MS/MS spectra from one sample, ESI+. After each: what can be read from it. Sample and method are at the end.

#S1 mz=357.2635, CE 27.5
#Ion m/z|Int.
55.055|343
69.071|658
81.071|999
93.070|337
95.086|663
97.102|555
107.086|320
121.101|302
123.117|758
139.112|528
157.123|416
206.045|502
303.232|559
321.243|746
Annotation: Likely formula C20H36O5 ([M+H]+, ion C20H37O5+).
Annotated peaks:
m/z 55.055 C4H7+
m/z 69.071 C5H9+
m/z 81.071 C6H9+
m/z 93.070 C7H9+
m/z 95.086 C7H11+
m/z 97.102 C7H13+
m/z 107.086 C8H11+
m/z 121.101 C9H13+
m/z 123.117 C9H15+
m/z 139.112 C9H15O+
m/z 157.123 C9H17O2+
m/z 303.232 C20H31O2+ (3 H2O lost)
m/z 321.243 C20H33O3+ (2 H2O lost)

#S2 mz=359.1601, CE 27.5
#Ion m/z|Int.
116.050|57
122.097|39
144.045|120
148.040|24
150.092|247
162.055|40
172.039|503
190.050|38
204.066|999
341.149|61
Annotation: The ion is C19H23N2O5+.
Annotated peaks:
m/z 116.050 C8H6N+
m/z 144.045 C9H6NO+
m/z 150.092 C9H12NO+
m/z 162.055 C9H8NO2+ (C10H15NO3 lost)
m/z 172.039 C10H6NO2+ (C9H17NO3 lost)
m/z 204.066 C11H10NO3+ (C8H13NO2 lost)

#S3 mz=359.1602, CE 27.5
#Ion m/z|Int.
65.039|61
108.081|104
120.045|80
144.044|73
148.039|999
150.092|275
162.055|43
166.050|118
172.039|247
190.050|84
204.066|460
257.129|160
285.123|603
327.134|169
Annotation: Likely formula C19H22N2O5 ([M+H]+, ion C19H23N2O5+).
Annotated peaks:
m/z 65.039 C5H5+
m/z 108.081 C7H10N+
m/z 120.045 C7H6NO+
m/z 144.044 C9H6NO+
m/z 148.039 C8H6NO2+
m/z 150.092 C9H12NO+
m/z 162.055 C9H8NO2+ (C10H15NO3 lost)
m/z 166.050 C8H8NO3+ (C11H15NO2 lost)
m/z 172.039 C10H6NO2+ (C9H17NO3 lost)
m/z 190.050 C10H8NO3+ (C9H15NO2 lost)
m/z 204.066 C11H10NO3+ (C8H13NO2 lost)
m/z 257.129 C15H17N2O2+ (C4H6O3 lost)
m/z 285.123 C16H17N2O3+ (C3H6O2 lost)
m/z 327.134 C18H19N2O4+ (CH4O lost)

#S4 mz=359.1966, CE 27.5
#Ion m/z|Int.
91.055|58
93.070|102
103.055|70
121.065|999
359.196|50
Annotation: The ion is C20H27N2O4+. Likely class: Benzene and substituted derivatives.
Annotated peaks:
m/z 91.055 C7H7+
m/z 93.070 C7H9+
m/z 103.055 C8H7+
m/z 121.065 C8H9O+
m/z 359.196 C20H27N2O4+ (precursor)

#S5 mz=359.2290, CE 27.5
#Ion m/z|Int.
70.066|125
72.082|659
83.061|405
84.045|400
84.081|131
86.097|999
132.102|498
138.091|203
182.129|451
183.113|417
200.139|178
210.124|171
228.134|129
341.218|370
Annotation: Likely formula C16H30N4O5 ([M+H]+, ion C16H31N4O5+).
Annotated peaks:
m/z 70.066 C4H8N+
m/z 72.082 C4H10N+
m/z 83.061 C4H7N2+
m/z 84.045 C4H6NO+
m/z 84.081 C5H10N+
m/z 86.097 C5H12N+
m/z 132.102 C6H14NO2+
m/z 138.091 C8H12NO+
m/z 182.129 C9H16N3O+ (C7H15NO4 lost)
m/z 183.113 C9H15N2O2+ (C7H16N2O3 lost)
m/z 200.139 C9H18N3O2+ (C7H13NO3 lost)
m/z 210.124 C10H16N3O2+ (C6H15NO3 lost)
m/z 228.134 C10H18N3O3+ (C6H13NO2 lost)
m/z 341.218 C16H29N4O4+ (H2O lost)

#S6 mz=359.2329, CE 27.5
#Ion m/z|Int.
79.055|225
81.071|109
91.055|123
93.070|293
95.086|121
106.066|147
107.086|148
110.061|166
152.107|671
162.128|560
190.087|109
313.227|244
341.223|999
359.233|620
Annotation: Likely formula C21H30N2O3 ([M+H]+, ion C21H31N2O3+).
Annotated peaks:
m/z 79.055 C6H7+
m/z 81.071 C6H9+
m/z 91.055 C7H7+
m/z 93.070 C7H9+
m/z 95.086 C7H11+
m/z 106.066 C7H8N+
m/z 107.086 C8H11+
m/z 110.061 C6H8NO+
m/z 152.107 C9H14NO+
m/z 162.128 C11H16N+ (C10H15NO3 lost)
m/z 190.087 C11H12NO2+ (C10H19NO lost)
m/z 313.227 C20H29N2O+ (CH2O2 lost)
m/z 341.223 C21H29N2O2+ (H2O lost)
m/z 359.233 C21H31N2O3+ (precursor)

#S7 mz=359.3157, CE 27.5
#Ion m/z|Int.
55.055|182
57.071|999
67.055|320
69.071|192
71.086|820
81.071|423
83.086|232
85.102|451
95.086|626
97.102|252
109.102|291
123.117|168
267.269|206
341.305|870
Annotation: C21H42O4, seen as [M+H]+: MG 18:0. The spectrum gives chain length, not branching or attachment site. Belongs to monoacylglycerol.
Annotated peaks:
m/z 55.055 C4H7+
m/z 57.071 C4H9+
m/z 67.055 C5H7+
m/z 69.071 C5H9+
m/z 71.086 C5H11+
m/z 81.071 C6H9+
m/z 83.086 C6H11+
m/z 85.102 C6H13+
m/z 95.086 C7H11+
m/z 97.102 C7H13+
m/z 109.102 C8H13+
m/z 123.117 C9H15+
m/z 267.269 C18H35O+ (C3H8O3 lost)
m/z 341.305 C21H41O3+ (H2O lost)

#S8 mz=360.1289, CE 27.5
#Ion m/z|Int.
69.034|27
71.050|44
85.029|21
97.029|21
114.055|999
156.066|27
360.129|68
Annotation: Best ion formula, uncertain: C15H22NO9+.
Annotated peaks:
m/z 71.050 C4H7O+
m/z 114.055 C5H8NO2+
m/z 360.129 C15H22NO9+ (precursor)

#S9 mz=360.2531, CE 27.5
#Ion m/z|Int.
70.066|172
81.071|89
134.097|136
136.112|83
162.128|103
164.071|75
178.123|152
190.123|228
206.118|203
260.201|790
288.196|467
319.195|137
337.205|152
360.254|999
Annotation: Likely formula C22H33NO3 ([M+H]+, ion C22H34NO3+).
Annotated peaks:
m/z 70.066 C4H8N+
m/z 81.071 C6H9+
m/z 134.097 C9H12N+
m/z 136.112 C9H14N+
m/z 162.128 C11H16N+ (C11H18O3 lost)
m/z 164.071 C9H10NO2+ (C13H24O lost)
m/z 178.123 C11H16NO+ (C11H18O2 lost)
m/z 190.123 C12H16NO+ (C10H18O2 lost)
m/z 206.118 C12H16NO2+ (C10H18O lost)
m/z 260.201 C17H26NO+ (C5H8O2 lost)
m/z 288.196 C18H26NO2+ (C4H8O lost)
m/z 360.254 C22H34NO3+ (precursor)

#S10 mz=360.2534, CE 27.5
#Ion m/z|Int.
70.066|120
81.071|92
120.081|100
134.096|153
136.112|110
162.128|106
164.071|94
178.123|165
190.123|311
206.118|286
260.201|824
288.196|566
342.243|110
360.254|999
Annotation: Likely formula C22H33NO3 ([M+H]+, ion C22H34NO3+).
Annotated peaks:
m/z 70.066 C4H8N+
m/z 81.071 C6H9+
m/z 120.081 C8H10N+
m/z 134.096 C9H12N+
m/z 136.112 C9H14N+
m/z 162.128 C11H16N+ (C11H18O3 lost)
m/z 164.071 C9H10NO2+ (C13H24O lost)
m/z 178.123 C11H16NO+ (C11H18O2 lost)
m/z 190.123 C12H16NO+ (C10H18O2 lost)
m/z 206.118 C12H16NO2+ (C10H18O lost)
m/z 260.201 C17H26NO+ (C5H8O2 lost)
m/z 288.196 C18H26NO2+ (C4H8O lost)
m/z 342.243 C22H32NO2+ (H2O lost)
m/z 360.254 C22H34NO3+ (precursor)

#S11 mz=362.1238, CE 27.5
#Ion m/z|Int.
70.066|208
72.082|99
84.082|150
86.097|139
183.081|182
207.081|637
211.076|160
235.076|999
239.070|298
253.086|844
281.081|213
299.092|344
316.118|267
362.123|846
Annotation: The ion is C18H20NO7+.
Annotated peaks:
m/z 70.066 C4H8N+
m/z 72.082 C4H10N+
m/z 84.082 C5H10N+
m/z 86.097 C5H12N+
m/z 183.081 C13H11O+ (C5H9NO6 lost)
m/z 207.081 C15H11O+ (C3H9NO6 lost)
m/z 211.076 C14H11O2+ (C4H9NO5 lost)
m/z 235.076 C16H11O2+ (C2H9NO5 lost)
m/z 239.070 C15H11O3+ (C3H9NO4 lost)
m/z 253.086 C16H13O3+ (C2H7NO4 lost)
m/z 281.081 C17H13O4+ (CH7NO3 lost)
m/z 299.092 C17H15O5+ (CH5NO2 lost)
m/z 316.118 C17H18NO5+ (CH2O2 lost)
m/z 362.123 C18H20NO7+ (precursor)

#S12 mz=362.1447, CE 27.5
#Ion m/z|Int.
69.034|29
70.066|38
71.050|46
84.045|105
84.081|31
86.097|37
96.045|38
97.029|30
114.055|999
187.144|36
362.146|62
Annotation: The ion is C15H24NO9+.
Annotated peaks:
m/z 71.050 C4H7O+
m/z 84.045 C4H6NO+
m/z 114.055 C5H8NO2+
m/z 362.146 C15H24NO9+ (precursor)

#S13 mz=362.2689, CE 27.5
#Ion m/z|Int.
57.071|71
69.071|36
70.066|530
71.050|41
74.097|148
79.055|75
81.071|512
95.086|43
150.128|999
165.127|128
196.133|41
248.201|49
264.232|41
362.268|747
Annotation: The ion is C22H36NO3+.
Annotated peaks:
m/z 57.071 C4H9+
m/z 70.066 C4H8N+
m/z 71.050 C4H7O+
m/z 74.097 C4H12N+
m/z 79.055 C6H7+
m/z 81.071 C6H9+
m/z 95.086 C7H11+
m/z 150.128 C10H16N+
m/z 165.127 C11H17O+ (C11H19NO2 lost)
m/z 196.133 C11H18NO2+ (C11H18O lost)
m/z 248.201 C16H26NO+ (C6H10O2 lost)
m/z 264.232 C17H30NO+ (C5H6O2 lost)
m/z 362.268 C22H36NO3+ (precursor)

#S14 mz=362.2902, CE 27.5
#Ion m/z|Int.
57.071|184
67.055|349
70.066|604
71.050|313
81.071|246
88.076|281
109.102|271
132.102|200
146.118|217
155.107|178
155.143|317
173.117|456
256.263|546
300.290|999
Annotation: The ion is C19H40NO5+.
Annotated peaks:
m/z 57.071 C4H9+
m/z 67.055 C5H7+
m/z 71.050 C4H7O+
m/z 81.071 C6H9+
m/z 109.102 C8H13+
m/z 155.107 C9H15O2+
m/z 155.143 C10H19O+
m/z 173.117 C9H17O3+ (C10H23NO2 lost)
m/z 256.263 C16H34NO+ (C3H6O4 lost)
m/z 300.290 C18H38NO2+ (CH2O3 lost)

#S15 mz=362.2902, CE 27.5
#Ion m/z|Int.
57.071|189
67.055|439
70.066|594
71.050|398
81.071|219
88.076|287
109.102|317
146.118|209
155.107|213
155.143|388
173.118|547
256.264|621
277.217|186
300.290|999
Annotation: The ion is C19H40NO5+.
Annotated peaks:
m/z 57.071 C4H9+
m/z 67.055 C5H7+
m/z 71.050 C4H7O+
m/z 81.071 C6H9+
m/z 109.102 C8H13+
m/z 155.107 C9H15O2+
m/z 155.143 C10H19O+
m/z 173.118 C9H17O3+ (C10H23NO2 lost)
m/z 256.264 C16H34NO+ (C3H6O4 lost)
m/z 277.217 C18H29O2+ (CH11NO3 lost)
m/z 300.290 C18H38NO2+ (CH2O3 lost)

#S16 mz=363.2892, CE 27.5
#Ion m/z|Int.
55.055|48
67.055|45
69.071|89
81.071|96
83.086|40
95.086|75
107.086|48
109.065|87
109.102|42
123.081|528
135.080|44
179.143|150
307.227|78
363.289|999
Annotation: Likely formula C23H38O3 ([M+H]+, ion C23H39O3+).
Annotated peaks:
m/z 55.055 C4H7+
m/z 67.055 C5H7+
m/z 69.071 C5H9+
m/z 81.071 C6H9+
m/z 83.086 C6H11+
m/z 95.086 C7H11+
m/z 107.086 C8H11+
m/z 109.065 C7H9O+
m/z 109.102 C8H13+
m/z 123.081 C8H11O+
m/z 135.080 C9H11O+
m/z 179.143 C12H19O+ (C11H20O2 lost)
m/z 307.227 C19H31O3+ (C4H8 lost)
m/z 363.289 C23H39O3+ (precursor)
Chance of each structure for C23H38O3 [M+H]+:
methyl 11-(3,4-dimethyl-5-pentylfuran-2-yl)undec-10-enoate, CCCCCc1oc(C=CCCCCCCCCC(=O)OC)c(C)c1C 0.29
something else 0.71

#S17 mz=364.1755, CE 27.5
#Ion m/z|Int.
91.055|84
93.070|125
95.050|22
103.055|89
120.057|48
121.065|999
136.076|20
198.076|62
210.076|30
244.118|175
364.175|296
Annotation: The ion is C19H26NO6+.
Annotated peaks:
m/z 91.055 C7H7+
m/z 93.070 C7H9+
m/z 103.055 C8H7+
m/z 121.065 C8H9O+
m/z 198.076 C9H12NO4+ (C10H14O2 lost)
m/z 244.118 C11H18NO5+ (C8H8O lost)
m/z 364.175 C19H26NO6+ (precursor)

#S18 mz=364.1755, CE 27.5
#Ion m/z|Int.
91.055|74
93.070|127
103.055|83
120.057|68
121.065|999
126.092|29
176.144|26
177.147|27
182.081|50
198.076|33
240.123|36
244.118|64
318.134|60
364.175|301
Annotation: The ion is C19H26NO6+.
Annotated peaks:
m/z 91.055 C7H7+
m/z 93.070 C7H9+
m/z 103.055 C8H7+
m/z 121.065 C8H9O+
m/z 182.081 C9H12NO3+ (C10H14O3 lost)
m/z 244.118 C11H18NO5+ (C8H8O lost)
m/z 318.134 C17H20NO5+ (C2H6O lost)
m/z 364.175 C19H26NO6+ (precursor)

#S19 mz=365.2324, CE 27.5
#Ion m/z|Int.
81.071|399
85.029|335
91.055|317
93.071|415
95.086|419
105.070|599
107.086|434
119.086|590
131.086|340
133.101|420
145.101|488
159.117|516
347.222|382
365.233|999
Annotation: The ion is C21H33O5+.
Annotated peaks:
m/z 81.071 C6H9+
m/z 85.029 C4H5O2+
m/z 91.055 C7H7+
m/z 93.071 C7H9+
m/z 95.086 C7H11+
m/z 105.070 C8H9+
m/z 107.086 C8H11+
m/z 119.086 C9H11+
m/z 131.086 C10H11+
m/z 133.101 C10H13+
m/z 145.101 C11H13+
m/z 159.117 C12H15+
m/z 347.222 C21H31O4+ (H2O lost)
m/z 365.233 C21H33O5+ (precursor)

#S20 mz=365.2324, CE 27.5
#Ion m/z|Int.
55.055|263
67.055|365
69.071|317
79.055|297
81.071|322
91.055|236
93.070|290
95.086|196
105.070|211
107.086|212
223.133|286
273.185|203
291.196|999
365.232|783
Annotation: The ion is C21H33O5+.
Annotated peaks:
m/z 55.055 C4H7+
m/z 67.055 C5H7+
m/z 69.071 C5H9+
m/z 79.055 C6H7+
m/z 81.071 C6H9+
m/z 91.055 C7H7+
m/z 93.070 C7H9+
m/z 95.086 C7H11+
m/z 105.070 C8H9+
m/z 107.086 C8H11+
m/z 223.133 C13H19O3+ (C8H14O2 lost)
m/z 291.196 C18H27O3+ (C3H6O2 lost)
m/z 365.232 C21H33O5+ (precursor)

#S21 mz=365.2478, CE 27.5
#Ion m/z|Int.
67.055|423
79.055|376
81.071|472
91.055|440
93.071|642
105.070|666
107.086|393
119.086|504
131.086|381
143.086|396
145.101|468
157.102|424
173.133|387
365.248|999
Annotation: The ion is C25H33O2+.
Annotated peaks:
m/z 67.055 C5H7+
m/z 79.055 C6H7+
m/z 81.071 C6H9+
m/z 91.055 C7H7+
m/z 93.071 C7H9+
m/z 105.070 C8H9+
m/z 107.086 C8H11+
m/z 119.086 C9H11+
m/z 131.086 C10H11+
m/z 143.086 C11H11+
m/z 145.101 C11H13+
m/z 157.102 C12H13+
m/z 173.133 C13H17+ (C12H16O2 lost)
m/z 365.248 C25H33O2+ (precursor)

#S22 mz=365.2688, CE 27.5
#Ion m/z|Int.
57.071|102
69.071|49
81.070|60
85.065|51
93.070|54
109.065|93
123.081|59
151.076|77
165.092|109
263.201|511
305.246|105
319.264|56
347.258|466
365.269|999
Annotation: The ion is C22H37O4+.
Annotated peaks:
m/z 57.071 C4H9+
m/z 69.071 C5H9+
m/z 81.070 C6H9+
m/z 85.065 C5H9O+
m/z 93.070 C7H9+
m/z 109.065 C7H9O+
m/z 123.081 C8H11O+
m/z 151.076 C9H11O2+
m/z 165.092 C10H13O2+
m/z 263.201 C17H27O2+ (C5H10O2 lost)
m/z 319.264 C21H35O2+ (CH2O2 lost)
m/z 347.258 C22H35O3+ (H2O lost)
m/z 365.269 C22H37O4+ (precursor)

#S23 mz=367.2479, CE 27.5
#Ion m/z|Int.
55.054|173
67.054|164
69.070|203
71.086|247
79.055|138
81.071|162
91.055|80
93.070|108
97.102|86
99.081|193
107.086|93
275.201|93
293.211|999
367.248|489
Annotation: The ion is C21H35O5+.
Annotated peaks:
m/z 55.054 C4H7+
m/z 67.054 C5H7+
m/z 69.070 C5H9+
m/z 71.086 C5H11+
m/z 79.055 C6H7+
m/z 81.071 C6H9+
m/z 91.055 C7H7+
m/z 93.070 C7H9+
m/z 97.102 C7H13+
m/z 99.081 C6H11O+
m/z 107.086 C8H11+
m/z 275.201 C18H27O2+ (C3H8O3 lost)
m/z 293.211 C18H29O3+ (C3H6O2 lost)
m/z 367.248 C21H35O5+ (precursor)

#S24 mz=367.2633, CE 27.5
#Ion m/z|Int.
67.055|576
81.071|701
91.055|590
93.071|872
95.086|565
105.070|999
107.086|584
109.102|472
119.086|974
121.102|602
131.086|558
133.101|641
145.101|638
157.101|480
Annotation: The ion is C25H35O2+. Likely class: Prenol lipids.
Annotated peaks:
m/z 67.055 C5H7+
m/z 81.071 C6H9+
m/z 91.055 C7H7+
m/z 93.071 C7H9+
m/z 95.086 C7H11+
m/z 105.070 C8H9+
m/z 107.086 C8H11+
m/z 109.102 C8H13+
m/z 119.086 C9H11+
m/z 121.102 C9H13+
m/z 131.086 C10H11+
m/z 133.101 C10H13+
m/z 145.101 C11H13+
m/z 157.101 C12H13+

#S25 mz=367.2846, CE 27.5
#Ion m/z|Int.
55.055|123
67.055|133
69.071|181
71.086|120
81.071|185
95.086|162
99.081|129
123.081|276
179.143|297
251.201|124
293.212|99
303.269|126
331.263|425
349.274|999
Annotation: Likely formula C22H38O4 ([M+H]+, ion C22H39O4+).
Annotated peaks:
m/z 55.055 C4H7+
m/z 67.055 C5H7+
m/z 69.071 C5H9+
m/z 71.086 C5H11+
m/z 81.071 C6H9+
m/z 95.086 C7H11+
m/z 99.081 C6H11O+
m/z 123.081 C8H11O+
m/z 179.143 C12H19O+ (C10H20O3 lost)
m/z 251.201 C16H27O2+ (C6H12O2 lost)
m/z 293.212 C18H29O3+ (C4H10O lost)
m/z 303.269 C21H35O+ (CH2O2 + H2O lost)
m/z 331.263 C22H35O2+ (2 H2O lost)
m/z 349.274 C22H37O3+ (H2O lost)

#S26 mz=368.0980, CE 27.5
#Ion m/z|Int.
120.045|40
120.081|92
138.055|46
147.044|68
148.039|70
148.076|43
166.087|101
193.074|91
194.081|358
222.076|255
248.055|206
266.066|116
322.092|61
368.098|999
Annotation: Best ion formula, uncertain: C16H18NO9+.
Annotated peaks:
m/z 120.045 C7H6NO+
m/z 120.081 C8H10N+
m/z 138.055 C7H8NO2+
m/z 147.044 C9H7O2+
m/z 148.039 C8H6NO2+
m/z 148.076 C9H10NO+
m/z 166.087 C9H12NO2+
m/z 193.074 C10H11NO3+•
m/z 194.081 C10H12NO3+ (C6H6O6 lost)
m/z 222.076 C11H12NO4+ (C5H6O5 lost)
m/z 248.055 C12H10NO5+ (C4H8O4 lost)
m/z 266.066 C12H12NO6+ (C4H6O3 lost)
m/z 368.098 C16H18NO9+ (precursor)

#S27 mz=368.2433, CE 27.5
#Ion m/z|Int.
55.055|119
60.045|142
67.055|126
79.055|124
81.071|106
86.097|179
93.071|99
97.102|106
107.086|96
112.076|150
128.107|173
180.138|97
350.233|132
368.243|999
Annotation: The ion is C20H34NO5+.
Annotated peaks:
m/z 55.055 C4H7+
m/z 60.045 C2H6NO+
m/z 67.055 C5H7+
m/z 79.055 C6H7+
m/z 81.071 C6H9+
m/z 86.097 C5H12N+
m/z 93.071 C7H9+
m/z 97.102 C7H13+
m/z 107.086 C8H11+
m/z 112.076 C6H10NO+
m/z 128.107 C7H14NO+
m/z 180.138 C11H18NO+ (C9H16O4 lost)
m/z 350.233 C20H32NO4+ (H2O lost)
m/z 368.243 C20H34NO5+ (precursor)

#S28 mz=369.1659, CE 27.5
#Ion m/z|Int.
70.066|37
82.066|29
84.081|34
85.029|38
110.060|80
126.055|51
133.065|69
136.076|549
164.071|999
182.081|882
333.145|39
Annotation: Level 4: C17H24N2O7 | [M+H]+.
Annotated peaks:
m/z 110.060 C6H8NO+
m/z 126.055 C6H8NO2+
m/z 133.065 C9H9O+
m/z 136.076 C8H10NO+
m/z 164.071 C9H10NO2+
m/z 182.081 C9H12NO3+ (C8H13NO4 lost)

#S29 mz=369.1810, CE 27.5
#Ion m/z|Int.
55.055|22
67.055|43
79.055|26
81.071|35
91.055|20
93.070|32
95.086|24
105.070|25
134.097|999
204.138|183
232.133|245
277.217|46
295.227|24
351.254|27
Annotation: Likely formula C21H24N2O4 ([M+H]+, ion C21H25N2O4+).
Annotated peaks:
m/z 67.055 C5H7+
m/z 134.097 C9H12N+
m/z 204.138 C13H18NO+ (C8H7NO3 lost)
m/z 232.133 C14H18NO2+ (C7H7NO2 lost)

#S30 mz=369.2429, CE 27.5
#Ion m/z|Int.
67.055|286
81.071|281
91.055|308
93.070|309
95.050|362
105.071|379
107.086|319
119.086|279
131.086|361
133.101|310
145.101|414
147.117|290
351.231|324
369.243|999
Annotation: The ion is C24H33O3+.
Annotated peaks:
m/z 67.055 C5H7+
m/z 81.071 C6H9+
m/z 91.055 C7H7+
m/z 93.070 C7H9+
m/z 95.050 C6H7O+
m/z 105.071 C8H9+
m/z 107.086 C8H11+
m/z 119.086 C9H11+
m/z 131.086 C10H11+
m/z 133.101 C10H13+
m/z 145.101 C11H13+
m/z 147.117 C11H15+
m/z 369.243 C24H33O3+ (precursor)

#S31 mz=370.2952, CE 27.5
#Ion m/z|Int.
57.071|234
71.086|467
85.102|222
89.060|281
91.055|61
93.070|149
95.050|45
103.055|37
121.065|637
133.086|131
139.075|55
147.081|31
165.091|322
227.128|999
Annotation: Likely formula C21H36O4 ([M+NH4]+, ion C21H40NO4+). Likely class: Phenol ethers.
Annotated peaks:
m/z 57.071 C4H9+
m/z 71.086 C5H11+
m/z 85.102 C6H13+
m/z 91.055 C7H7+
m/z 93.070 C7H9+
m/z 95.050 C6H7O+
m/z 121.065 C8H9O+
m/z 139.075 C8H11O2+
m/z 165.091 C10H13O2+
m/z 227.128 C12H19O4+ (C9H21N lost)
Chance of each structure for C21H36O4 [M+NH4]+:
CCCCCCC(C)(C)c1ccc(OCCOCCOCCO)cc1 0.29
something else 0.71

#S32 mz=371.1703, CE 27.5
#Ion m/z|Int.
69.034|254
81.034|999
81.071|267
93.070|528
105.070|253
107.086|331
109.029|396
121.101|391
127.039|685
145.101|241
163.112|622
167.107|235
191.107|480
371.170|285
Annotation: The ion is C18H27O8+.
Annotated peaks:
m/z 69.034 C4H5O+
m/z 81.034 C5H5O+
m/z 81.071 C6H9+
m/z 93.070 C7H9+
m/z 105.070 C8H9+
m/z 107.086 C8H11+
m/z 109.029 C6H5O2+
m/z 121.101 C9H13+
m/z 127.039 C6H7O3+
m/z 145.101 C11H13+
m/z 163.112 C11H15O+
m/z 167.107 C10H15O2+
m/z 191.107 C12H15O2+ (C6H12O6 lost)
m/z 371.170 C18H27O8+ (precursor)

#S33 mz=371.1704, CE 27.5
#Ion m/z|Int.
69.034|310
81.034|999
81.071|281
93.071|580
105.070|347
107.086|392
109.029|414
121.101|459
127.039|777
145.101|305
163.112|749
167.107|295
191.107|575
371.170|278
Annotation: The ion is C18H27O8+.
Annotated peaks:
m/z 69.034 C4H5O+
m/z 81.034 C5H5O+
m/z 81.071 C6H9+
m/z 93.071 C7H9+
m/z 105.070 C8H9+
m/z 107.086 C8H11+
m/z 109.029 C6H5O2+
m/z 121.101 C9H13+
m/z 127.039 C6H7O3+
m/z 145.101 C11H13+
m/z 163.112 C11H15O+
m/z 167.107 C10H15O2+
m/z 191.107 C12H15O2+ (C6H12O6 lost)
m/z 371.170 C18H27O8+ (precursor)

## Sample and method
Organism listed for the study: Sedum alfredii
Mass spectrometer: Q Exactive
Title: Reference metabolome of Sedum alfredii, several tissues, redundant spectra removed
